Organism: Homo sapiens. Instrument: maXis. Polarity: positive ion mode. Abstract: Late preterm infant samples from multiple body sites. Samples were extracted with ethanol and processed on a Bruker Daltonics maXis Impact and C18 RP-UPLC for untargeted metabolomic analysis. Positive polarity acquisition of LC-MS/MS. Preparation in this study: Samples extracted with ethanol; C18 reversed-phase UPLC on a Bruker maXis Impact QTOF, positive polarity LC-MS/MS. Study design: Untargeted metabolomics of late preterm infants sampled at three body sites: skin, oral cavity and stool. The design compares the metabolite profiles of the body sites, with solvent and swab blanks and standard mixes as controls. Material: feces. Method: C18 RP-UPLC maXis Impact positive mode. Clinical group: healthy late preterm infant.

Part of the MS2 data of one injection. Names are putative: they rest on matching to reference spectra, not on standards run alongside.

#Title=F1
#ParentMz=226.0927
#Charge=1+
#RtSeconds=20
110.034[8] (C4H4N3O+)
128.045[2] (C4H6N3O2+)
135.030[31] (C5H3N4O+)
152.056[100] (C5H6N5O+ protonated guanine)
153.040[27] (C5H5N4O2+)
Result: Neutral formula C8H11N5O3 ([M+H]+); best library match Acyclovir, SMILES Nc1nc2c(ncn2COCCO)c(=O)[nH]1. Compound class: Imidazopyrimidines.

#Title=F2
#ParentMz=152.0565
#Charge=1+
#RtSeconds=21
80.025[5]
82.040[4]
93.008[3]
107.035[4]
109.050[3] (C4H5N4+)
110.035[54] (C4H4N3O+)
128.045[8]
134.047[5] (C5H4N5+)
135.030[100] (C5H3N4O+)
136.014[9]
136.033[5]
152.057[34] (precursor)
Result: guanine, C5H5N5O, [M+H]+, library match (level 2). SMILES Nc1nc(=O)c2[nH]cnc2[nH]1 Possibly an in-source product of F1.

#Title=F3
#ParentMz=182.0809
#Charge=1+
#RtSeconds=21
91.055[19] (C7H7+)
94.066[7] (C6H8N+)
96.043[14] (C5H6NO+)
110.059[10] (C6H8NO+)
112.038[21]
122.059[100] (C7H8NO+)
123.064[18]
136.074[22]
138.056[7] (C7H8NO2+)
146.061[8] (C9H8NO+)
147.066[7]
148.039[28] (C8H6NO2+)
162.092[8]
164.067[7]
Result: The ion is C9H12NO3+. (p = 1.00)

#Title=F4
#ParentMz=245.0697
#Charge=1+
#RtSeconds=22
70.030[2]
99.001[11] (C3H3N2S+)
125.004[22]
126.012[100] (C4H4N3S+)
127.013[4]
128.008[3]
140.999[3]
144.022[12] (C4H6N3OS+)
170.038[2]
Result: Likely formula C8H12N4O3S ([M+H]+, ion C8H13N4O3S+). (p = 0.95).
Ranked candidates for C8H12N4O3S [M+H]+: CON=C(C(=O)NCCO)c1csc(N)n1 (0.27); not listed (0.73)

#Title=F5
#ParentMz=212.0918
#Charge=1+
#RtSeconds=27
77.038[8] (C6H5+)
91.055[9] (C7H7+)
93.070[11] (C7H9+)
95.049[12] (C6H7O+)
103.055[24] (C8H7+)
105.035[54] (C7H5O+)
106.038[5]
111.031[6]
121.065[100] (C8H9O+)
122.065[7]
126.054[31] (C6H8NO2+)
131.001[6]
149.013[8]
149.060[37] (C9H9O2+)
Result: The ion is C10H14NO4+. (p = 1.00)

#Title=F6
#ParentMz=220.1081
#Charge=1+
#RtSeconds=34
68.049[6] (C4H6N+)
82.066[10] (C5H8N+)
94.065[24] (C6H8N+)
95.061[100] (C5H7N2+)
105.033[14] (C7H5O+)
131.003[6]
132.080[10] (C9H10N+)
149.013[11]
167.023[5]
174.105[5] (C10H12N3+)
176.118[23] (C10H14N3+)
176.140[6]
179.003[5]
215.022[9]
Result: Likely formula C11H13N3O2 ([M+H]+, ion C11H14N3O2+). (p = 0.96)

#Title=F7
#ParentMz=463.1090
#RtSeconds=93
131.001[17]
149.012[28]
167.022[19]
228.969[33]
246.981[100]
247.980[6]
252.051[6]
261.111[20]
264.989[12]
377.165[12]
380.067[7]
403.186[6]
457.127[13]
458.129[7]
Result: Unknown.

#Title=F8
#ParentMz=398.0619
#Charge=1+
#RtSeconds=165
125.005[70] (C6H5OS+)
126.013[100] (C4H4N3S+)
127.020[21]
141.000[17] (C6H5O2S+)
156.024[51] (C5H6N3OS+)
158.028[51] (C6H8NO2S+)
166.032[28] (C8H8NOS+)
182.026[19]
183.034[29]
197.051[16]
199.996[26] (C6H6N3OS2+)
210.022[30] (C9H8NO3S+)
225.045[20] (C8H9N4O2S+)
227.007[59]
Result: Tentative: cefetamet (C14H15N5O5S2, [M+H]+), CON=C(C(=O)NC1C(=O)N2C(C(=O)O)=C(C)CSC12)c1csc(N)n1, or a close isomer. Compound class: Organoheterocyclic compounds > Lactams.

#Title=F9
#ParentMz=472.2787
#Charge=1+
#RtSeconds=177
83.051[25] (C5H7O+)
87.045[38] (C4H7O2+)
89.061[94] (C4H9O2+)
99.045[29] (C5H7O2+)
111.045[44] (C6H7O2+)
125.060[43] (C7H9O2+)
131.074[20]
133.087[100] (C6H13O3+)
155.071[64] (C8H11O3+)
175.097[30] (C8H15O4+)
177.114[23] (C8H17O4+)
287.151[23]
304.096[27]
455.250[73] (C20H39O11+)
Result: The ion is C20H42NO11+. (p = 0.97)

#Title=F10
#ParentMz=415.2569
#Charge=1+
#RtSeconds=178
87.045[6] (C4H7O2+)
89.061[100] (C4H9O2+)
90.064[5]
107.071[3]
123.117[3]
125.006[3]
133.087[75] (C6H13O3+)
134.091[6]
145.050[6] (C6H9O4+)
177.113[18] (C8H17O4+)
202.109[14]
216.125[4]
227.104[2]
249.064[3]
Result: The ion is C18H39O10+. Class: Organooxygen compounds. (p = 0.99)

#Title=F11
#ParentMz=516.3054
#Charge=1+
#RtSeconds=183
87.045[35] (C4H7O2+)
89.061[71] (C4H9O2+)
99.045[27] (C5H7O2+)
111.045[41] (C6H7O2+)
125.061[20] (C7H9O2+)
133.087[100] (C6H13O3+)
155.072[69] (C8H11O3+)
177.113[27] (C8H17O4+)
235.086[19]
261.134[22] (C12H21O6+)
305.160[23]
416.257[16]
499.281[79] (C22H43O12+)
500.283[21]
Result: Likely formula C22H42O12 ([M+NH4]+, ion C22H46NO12+). (p = 0.91).
Ranked candidates for C22H42O12 [M+NH4]+: OCCOCCOCCOCCOC1COC2C(OCCOCCOCCOCCO)COC12 (0.35); O=C(CCCCC(=O)OCCOCCOCCOCCO)OCCOCCOCCOCCO (0.16); not listed (0.49)

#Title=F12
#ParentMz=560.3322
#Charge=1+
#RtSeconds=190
87.045[21] (C4H7O2+)
89.061[59] (C4H9O2+)
99.045[25] (C5H7O2+)
111.045[25] (C6H7O2+)
125.061[14] (C7H9O2+)
131.071[13] (C6H11O3+)
133.087[100] (C6H13O3+)
155.071[54] (C8H11O3+)
173.081[13] (C8H13O4+)
177.113[31] (C8H17O4+)
261.135[16] (C12H21O6+)
305.162[22] (C14H25O7+)
543.306[61] (C24H47O13+)
544.310[16]
Result: Likely formula C24H46O13 ([M+NH4]+, ion C24H50NO13+). (p = 0.98)

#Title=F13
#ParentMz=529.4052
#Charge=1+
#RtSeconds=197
112.113[9] (C7H14N+)
154.124[1] (C9H16NO+)
265.206[2]
340.267[3] (C23H34NO+)
358.278[10] (C23H36NO2+)
359.279[3]
376.288[6] (C23H38NO3+)
377.291[2]
413.321[6]
414.324[1]
487.358[33] (C29H47N2O4+)
488.361[11]
489.365[2]
529.405[100] (precursor)
Result: Formula C32H53N2O4, ion [M]+. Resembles Rocuronium (C12(C)CCC3C(CCC4CC(O)C(N5CCOCC5)CC43C)C1CC([N+]1(CC=C)CCCC1)C2OC(C)=O) but not peak for peak; possibly an isomer.

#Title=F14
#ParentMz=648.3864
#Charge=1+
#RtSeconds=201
87.045[19] (C4H7O2+)
89.061[54] (C4H9O2+)
99.045[18] (C5H7O2+)
111.045[21] (C6H7O2+)
133.087[100] (C6H13O3+)
155.071[39] (C8H11O3+)
173.082[14] (C8H13O4+)
177.113[40] (C8H17O4+)
199.098[12] (C10H15O4+)
305.162[13] (C14H25O7+)
337.107[18] (C20H17O5+)
631.360[56] (C28H55O15+)
632.363[19]
648.387[13] (precursor)
Result: Likely formula C28H54O15 ([M+NH4]+, ion C28H58NO15+). (p = 0.94).
Ranked candidates for C28H54O15 [M+NH4]+: OCCOCCOCCOCCOCCOCCOC1COC2C(OCCOCCOCCOCCOCCO)COC12 (in silico) (0.08); O=C(O)CCCCC(=O)OCCOCCOCCOCCOCCOCCOCCOCCOCCOCCOCCO (0.05); not listed (0.87)

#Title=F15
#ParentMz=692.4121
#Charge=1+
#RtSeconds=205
87.045[17] (C4H7O2+)
89.061[51] (C4H9O2+)
99.045[16] (C5H7O2+)
111.045[17] (C6H7O2+)
131.071[10] (C6H11O3+)
133.087[100] (C6H13O3+)
155.071[36] (C8H11O3+)
173.082[13] (C8H13O4+)
177.113[41] (C8H17O4+)
199.098[10] (C10H15O4+)
305.161[11] (C14H25O7+)
675.386[56] (C30H59O16+)
676.390[17]
692.413[20] (precursor)
Result: Likely formula C30H58O16 ([M+NH4]+, ion C30H62NO16+). (p = 0.92).
Ranked candidates for C30H58O16 [M+NH4]+: OCCOCCOCCOCCOCCOCCOC1COC2C(OCCOCCOCCOCCOCCOCCO)COC12 (in silico) (0.08); O=C(O)CCCCC(=O)OCCOCCOCCOCCOCCOCCOCCOCCOCCOCCOCCOCCO (0.04); O=C(CCCCC(=O)OCCOCCOCCOCCOCCOCCO)OCCOCCOCCOCCOCCOCCO (in silico) (0.03); not listed (0.85)

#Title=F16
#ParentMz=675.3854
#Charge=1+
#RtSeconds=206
87.045[21] (C4H7O2+)
89.061[60] (C4H9O2+)
99.045[21] (C5H7O2+)
111.045[19] (C6H7O2+)
125.061[13] (C7H9O2+)
129.055[8] (C6H9O3+)
131.071[10] (C6H11O3+)
133.087[100] (C6H13O3+)
155.071[43] (C8H11O3+)
173.082[13] (C8H13O4+)
177.113[35] (C8H17O4+)
199.098[11] (C10H15O4+)
584.223[12]
675.386[14] (precursor)
Result: The ion is C30H59O16+. This ion alone may not settle the call. (p = 0.90)

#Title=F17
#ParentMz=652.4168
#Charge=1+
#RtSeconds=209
87.045[7] (C4H7O2+)
89.061[59] (C4H9O2+)
131.071[6] (C6H11O3+)
133.087[100] (C6H13O3+)
134.090[7]
175.098[5] (C8H15O4+)
177.113[41] (C8H17O4+)
221.140[9] (C10H21O5+)
265.167[4] (C12H25O6+)
337.107[30]
338.110[6]
635.390[20] (C28H59O15+)
636.394[6]
652.416[12] (precursor)
Result: Tentative: HO-PEG14-OH (C28H58O15, [M+NH4]+), OCCOCCOCCOCCOCCOCCOCCOCCOCCOCCOCCOCCOCCOCCO, or a close isomer.

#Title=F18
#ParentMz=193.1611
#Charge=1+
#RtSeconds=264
79.056[17] (C6H7+)
91.056[36] (C7H7+)
93.071[42] (C7H9+)
94.067[12]
105.046[22]
105.072[39] (C8H9+)
107.053[15]
107.087[64] (C8H11+)
119.087[32] (C9H11+)
133.102[43] (C10H13+)
135.045[20]
135.119[100] (C10H15+)
136.077[26]
136.122[14]
Result: The ion is C13H21O+. (p = 0.99)

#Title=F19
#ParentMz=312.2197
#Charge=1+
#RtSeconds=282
81.070[6] (C6H9+)
85.029[29] (C4H5O2+)
95.049[5] (C6H7O+)
105.035[38] (C7H5O+)
107.087[6] (C8H11+)
109.102[8] (C8H13+)
119.085[5] (C9H11+)
123.118[7] (C9H15+)
133.102[7] (C10H13+)
149.061[100] (C9H9O2+)
151.113[8] (C10H15O+)
169.124[6] (C10H17O2+)
253.147[10] (C14H21O4+)
295.136[8]
Result: The ion is C17H30NO4+. (p = 0.98)

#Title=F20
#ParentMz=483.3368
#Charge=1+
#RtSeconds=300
126.021[9]
133.101[9] (C10H13+)
159.117[9] (C12H15+)
161.132[9] (C12H17+)
199.149[10] (C15H19+)
211.146[10] (C16H19+)
213.164[12] (C16H21+)
227.143[8] (C16H19O+)
319.245[19] (C24H31+)
337.253[56] (C24H33O+)
338.255[11]
429.301[100] (C27H41O4+)
430.304[31]
447.312[12] (C27H43O5+)
Result: Likely formula C27H46O7 ([M+H]+, ion C27H47O7+). Class: Steroids and steroid derivatives. (p = 0.97).
Ranked candidates for C27H46O7 [M+H]+: CC(CCC(=O)OCC(O)CO)C1CCC2C3C(O)CC4CC(O)CCC4(C)C3CC(O)C12C (in silico) (0.15); CC(CCC(=O)OC(CO)CO)C1CCC2C3C(O)CC4CC(O)CCC4(C)C3CC(O)C12C (in silico) (0.05); not listed (0.80)

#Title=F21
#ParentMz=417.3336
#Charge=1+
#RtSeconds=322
109.102[20] (C8H13+)
121.099[22]
135.116[20] (C10H15+)
145.100[34] (C11H13+)
147.117[19] (C11H15+)
149.056[20]
159.116[32] (C12H15+)
161.129[18]
173.132[22] (C13H17+)
227.178[18] (C17H23+)
255.208[21]
381.312[100]
382.316[25]
399.325[33] (C27H43O2+)
Result: [M+H-2H2O]+ of 5beta-Bufol (C27H48O5); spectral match. CC(CCCC(C)(O)CO)C1CCC2C3C(O)CC4CC(O)CCC4(C)C3CC(O)C12C

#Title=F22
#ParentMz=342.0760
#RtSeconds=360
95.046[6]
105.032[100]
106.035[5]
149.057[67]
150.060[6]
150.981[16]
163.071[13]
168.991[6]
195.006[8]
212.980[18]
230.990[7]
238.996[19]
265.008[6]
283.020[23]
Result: Unassigned.

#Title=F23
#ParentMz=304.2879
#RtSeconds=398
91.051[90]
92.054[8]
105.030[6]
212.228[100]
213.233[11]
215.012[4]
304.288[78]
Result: Not annotated.

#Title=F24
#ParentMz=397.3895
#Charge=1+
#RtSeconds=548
93.071[25] (C7H9+)
105.072[16] (C8H9+)
107.088[19] (C8H11+)
109.101[26] (C8H13+)
119.085[16] (C9H11+)
133.103[27] (C10H13+)
135.117[32] (C10H15+)
147.119[100] (C11H15+)
149.134[19] (C11H17+)
161.135[56]
175.151[40] (C13H19+)
176.972[17]
215.182[23] (C16H23+)
397.391[48]
Result: The ion is C29H49+. (p = 0.99).
Ranked candidates for C29H52O2 [M+H-2H2O]+: CCC(CCC(C)C1CCC2C3CCC4CC(O)CCC4(C)C3CC(O)C12C)C(C)C (0.06); Stigmastane-3,6-diol, CCC(CCC(C)C1CCC2C3CC(O)C4CC(O)CCC4(C)C3CCC12C)C(C)C (0.05); not listed (0.89)

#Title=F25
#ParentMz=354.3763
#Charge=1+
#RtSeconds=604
83.085[1] (C6H11+)
88.077[3] (C4H10NO+)
97.102[1] (C7H13+)
102.091[4] (C5H12NO+)
103.078[1]
116.108[2] (C6H14NO+)
130.122[1] (C7H16NO+)
186.183[1]
200.200[1] (C12H26NO+)
214.220[1]
242.248[1] (C15H32NO+)
270.280[1] (C17H36NO+)
312.330[1] (C20H42NO+)
354.377[100] (precursor)
Result: Likely formula C23H47NO ([M+H]+, ion C23H48NO+). Class: Fatty Acyls. (p = 0.94).
Ranked candidates for C23H47NO [M+H]+: N-undecyldodecanamide, CCCCCCCCCCCNC(=O)CCCCCCCCCCC (0.07); N-methyldocosanamide, CCCCCCCCCCCCCCCCCCCCCC(=O)NC (0.06); not listed (0.87)

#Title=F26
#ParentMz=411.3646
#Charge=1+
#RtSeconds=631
95.087[7] (C7H11+)
123.118[5] (C9H15+)
135.118[8] (C10H15+)
149.097[5] (C10H13O+)
157.101[5] (C12H13+)
161.097[9] (C11H13O+)
163.113[6] (C11H15O+)
163.149[11] (C12H19+)
175.113[16] (C12H15O+)
177.164[7] (C13H21+)
191.181[5] (C14H23+)
215.145[4] (C15H19O+)
275.275[11] (C20H35+)
411.365[100] (precursor)
Result: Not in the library, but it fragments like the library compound (CC(C)CCCC(C)C1CCC2C3=CC=C4CC(=O)CCC4(C)C3CCC21C) offset by +28.0313 = +C2H4. (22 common, 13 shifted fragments) Likely C29H46O, observed as [M+H]+. The scaffold is a hypothesis.
